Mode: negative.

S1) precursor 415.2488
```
mz[111.045]=100 <C6H7O2->
mz[123.045]=43 <C7H7O2->
mz[166.064]=48 <C9H10O3-•>
mz[202.079]=38
mz[415.249]=67 <C25H35O5- (precursor)>
```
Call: Likely formula C25H36O5 ([M-H]-, ion C25H35O5-). Estimated probability 0.97.
Possible structures for C25H36O5 [M-H]- (probability): CC(C)=CCC12CC3C(CC(C(C)(C)O)C3(C)C)(C(=O)C(C(=O)C(C)C)C1=O)C2=O 13% | not listed 87%

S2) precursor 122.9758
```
mz[79.957]=17
mz[94.981]=20 <CH3O3S- (loss of CO)>
mz[122.976]=100 <C2H3O4S- (precursor)>
```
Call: Likely formula C2H4O4S ([M-H]-, ion C2H3O4S-). Class: Organic sulfonic acids and derivatives. Estimated probability 0.98.
Possible structures for C2H4O4S [M-H]- (probability): Sulfoacetaldehyde, O=CCS(=O)(=O)O 48% | oxirane-2-sulfonic acid, O=S(=O)(O)C1CO1 4% | not listed 48%

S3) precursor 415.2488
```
mz[111.045]=21 <C6H7O2->
mz[123.045]=9 <C7H7O2->
mz[155.035]=10 <C7H7O4->
mz[166.064]=19 <C9H10O3-•>
mz[202.079]=8
mz[329.249]=9 <C22H33O2- (loss of C3H2O3)>
mz[371.259]=8 <C24H35O3- (loss of CO2)>
mz[415.249]=100 <C25H35O5- (precursor)>
```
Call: Likely formula C25H36O5 ([M-H]-, ion C25H35O5-). Estimated probability 0.98.

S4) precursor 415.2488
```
mz[111.045]=18 <C6H7O2->
mz[166.064]=14 <C9H10O3-•>
mz[202.079]=11
mz[415.248]=100 <C25H35O5- (precursor)>
```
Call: Likely formula C25H36O5 ([M-H]-, ion C25H35O5-). Estimated probability 0.91.
Possible structures for C25H36O5 [M-H]- (probability): CC(C)=CCC12CC3C(CC(C(C)(C)O)C3(C)C)(C(=O)C(C(=O)C(C)C)=C1O)C2=O 10% | not listed 90%

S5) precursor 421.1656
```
mz[202.079]=5
mz[297.041]=39 <C16H9O6- (loss of C9H16)>
mz[309.041]=39 <C17H9O6- (loss of C8H16)>
mz[352.095]=100 <C20H16O6-•>
mz[421.166]=24 <C25H25O6- (precursor)>
```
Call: Likely formula C25H26O6 ([M-H]-, ion C25H25O6-). Estimated probability 1.00.

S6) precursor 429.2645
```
mz[109.030]=5 <C6H5O2->
mz[165.056]=4 <C9H9O3->
mz[169.051]=79 <C8H9O4->
mz[181.051]=16 <C9H9O4->
mz[202.079]=8
mz[224.069]=25 <C11H12O5-•>
mz[355.228]=6 <C23H31O3- (loss of C3H6O2)>
mz[387.254]=16 <C24H35O4- (loss of C2H2O)>
mz[429.265]=100 <C26H37O5- (precursor)>
```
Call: Likely formula C26H38O5 ([M-H]-, ion C26H37O5-). Estimated probability 0.73.
Possible structures for C26H38O5 [M-H]- (probability): CCC=CCC=CCC=CCCCCCCCC(=O)C1=C(O)C(C)=C(O)C(C)(O)C1=O 12% | not listed 88%

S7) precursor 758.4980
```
mz[152.996]=15 <C3H6O5P->
mz[255.233]=37 <C16H31O2->
mz[279.233]=15 <C18H31O2->
mz[391.225]=12 <C19H36O6P->
mz[671.466]=43 <C37H68O8P- (loss of C3H5NO2)>
mz[695.466]=6 <C39H68O8P- (loss of CH5NO2)>
mz[758.499]=100 <C40H73NO10P- (precursor)>
```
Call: phosphatidylserine; PS 16:0_18:2; C40H74NO10P; [M-H]-.

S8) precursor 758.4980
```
mz[152.996]=20 <C3H6O5P->
mz[255.233]=47 <C16H31O2->
mz[279.233]=19 <C18H31O2->
mz[391.225]=16 <C19H36O6P->
mz[671.466]=51 <C37H68O8P- (loss of C3H5NO2)>
mz[695.466]=8 <C39H68O8P- (loss of CH5NO2)>
mz[758.499]=100 <C40H73NO10P- (precursor)>
```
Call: phosphatidylserine; PS 16:0_18:2; C40H74NO10P; [M-H]-. Chain lengths come from the fragments; sn-positions and double-bond positions are open.

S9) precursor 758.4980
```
mz[152.996]=17 <C3H6O5P->
mz[255.233]=41 <C16H31O2->
mz[279.233]=15 <C18H31O2->
mz[391.226]=15 <C19H36O6P->
mz[671.466]=49 <C37H68O8P- (loss of C3H5NO2)>
mz[758.499]=100 <C40H73NO10P- (precursor)>
```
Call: Lipid: PS 16:0_18:2 (C40H74NO10P, [M-H]-).

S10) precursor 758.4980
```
mz[152.996]=18 <C3H6O5P->
mz[255.233]=43 <C16H31O2->
mz[279.233]=16 <C18H31O2->
mz[391.225]=15 <C19H36O6P->
mz[671.465]=47 <C37H68O8P- (loss of C3H5NO2)>
mz[758.497]=100 <C40H73NO10P- (precursor)>
```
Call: Lipid: PS 16:0_18:2 (C40H74NO10P, [M-H]-).

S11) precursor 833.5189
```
mz[96.970]=1 <H2O4P->
mz[152.996]=3 <C3H6O5P->
mz[202.079]=2
mz[223.002]=1 <C6H8O7P->
mz[241.012]=7 <C6H10O8P->
mz[255.233]=12 <C16H31O2->
mz[256.237]=1
mz[259.023]=1 <C6H12O9P->
mz[279.233]=13 <C18H31O2->
mz[280.236]=1
mz[297.039]=1 <C9H14O9P->
mz[391.224]=1
mz[553.279]=1 <C25H46O11P->
mz[833.520]=100 <C43H78O13P- (precursor)>
```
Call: Fragments are those of a phosphatidylinositol. Mass fits PI 16:0_18:2, C43H79O13P, as [M-H]-.

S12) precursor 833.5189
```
mz[152.996]=3 <C3H6O5P->
mz[202.079]=2
mz[223.001]=1 <C6H8O7P->
mz[241.012]=7 <C6H10O8P->
mz[255.233]=12 <C16H31O2->
mz[279.233]=13 <C18H31O2->
mz[391.226]=1 <C19H36O6P->
mz[553.278]=1 <C25H46O11P->
mz[833.519]=100 <C43H78O13P- (precursor)>
```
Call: Fragments are those of a phosphatidylinositol. Mass fits PI 16:0_18:2, C43H79O13P, as [M-H]-. Chain lengths come from the fragments; sn-positions and double-bond positions are open.
